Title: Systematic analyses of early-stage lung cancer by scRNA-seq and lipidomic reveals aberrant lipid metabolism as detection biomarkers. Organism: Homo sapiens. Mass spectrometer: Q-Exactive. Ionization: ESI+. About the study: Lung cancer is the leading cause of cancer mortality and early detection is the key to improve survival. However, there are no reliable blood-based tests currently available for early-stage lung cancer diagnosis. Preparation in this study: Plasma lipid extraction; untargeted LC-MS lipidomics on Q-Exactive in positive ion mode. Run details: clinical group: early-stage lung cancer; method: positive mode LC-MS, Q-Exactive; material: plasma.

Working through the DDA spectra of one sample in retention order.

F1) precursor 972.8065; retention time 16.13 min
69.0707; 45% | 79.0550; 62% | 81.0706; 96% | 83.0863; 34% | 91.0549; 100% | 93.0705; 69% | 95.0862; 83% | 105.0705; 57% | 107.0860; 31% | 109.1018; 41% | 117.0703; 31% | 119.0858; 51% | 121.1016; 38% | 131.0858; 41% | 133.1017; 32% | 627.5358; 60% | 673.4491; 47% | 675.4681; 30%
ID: Formula only (level 4): ion C63H106NO6+; adduct uncertain.
Assigned peaks: 69.0707 C5H9+; 79.0550 C6H7+; 81.0706 C6H9+; 83.0863 C6H11+; 91.0549 C7H7+; 93.0705 C7H9+; 95.0862 C7H11+; 105.0705 C8H9+; 107.0860 C8H11+; 109.1018 C8H13+; 117.0703 C9H9+; 119.0858 C9H11+; 121.1016 C9H13+; 131.0858 C10H11+; 133.1017 C10H13+; 627.5358 C41H71O4+; 675.4681 C43H63O6+

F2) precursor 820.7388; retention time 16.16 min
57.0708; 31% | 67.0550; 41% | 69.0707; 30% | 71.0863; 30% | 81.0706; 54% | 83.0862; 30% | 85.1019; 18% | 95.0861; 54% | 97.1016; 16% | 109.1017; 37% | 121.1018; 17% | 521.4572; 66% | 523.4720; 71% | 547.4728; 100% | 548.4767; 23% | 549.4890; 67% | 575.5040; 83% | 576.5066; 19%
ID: Level 3: TG 48:2 | C51H94O6 | [M+NH4]+.
Assigned peaks: 57.0708 C4H9+; 67.0550 C5H7+; 69.0707 C5H9+; 71.0863 C5H11+; 81.0706 C6H9+; 83.0862 C6H11+; 85.1019 C6H13+; 95.0861 C7H11+; 97.1016 C7H13+; 109.1017 C8H13+; 121.1018 C9H13+; 521.4572 C33H61O4+; 523.4720 C33H63O4+; 547.4728 C35H63O4+; 549.4890 C35H65O4+; 575.5040 C37H67O4+

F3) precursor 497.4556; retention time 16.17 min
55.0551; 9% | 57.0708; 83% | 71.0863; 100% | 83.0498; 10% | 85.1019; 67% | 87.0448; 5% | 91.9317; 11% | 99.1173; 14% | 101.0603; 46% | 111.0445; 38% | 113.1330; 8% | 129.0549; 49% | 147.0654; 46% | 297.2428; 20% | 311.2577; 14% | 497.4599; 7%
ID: Ion formula C31H61O4+; adduct and structure open. Likely class: Fatty Acyls. Estimated probability 0.98.
Assigned peaks: 55.0551 C4H7+; 57.0708 C4H9+; 71.0863 C5H11+; 83.0498 C5H7O+; 85.1019 C6H13+; 87.0448 C4H7O2+; 99.1173 C7H15+; 101.0603 C5H9O2+; 111.0445 C6H7O2+; 113.1330 C8H17+; 129.0549 C6H9O3+; 147.0654 C6H11O4+; 297.2428 C18H33O3+; 311.2577 C19H35O3+ (C12H26O lost); 497.4599 precursor
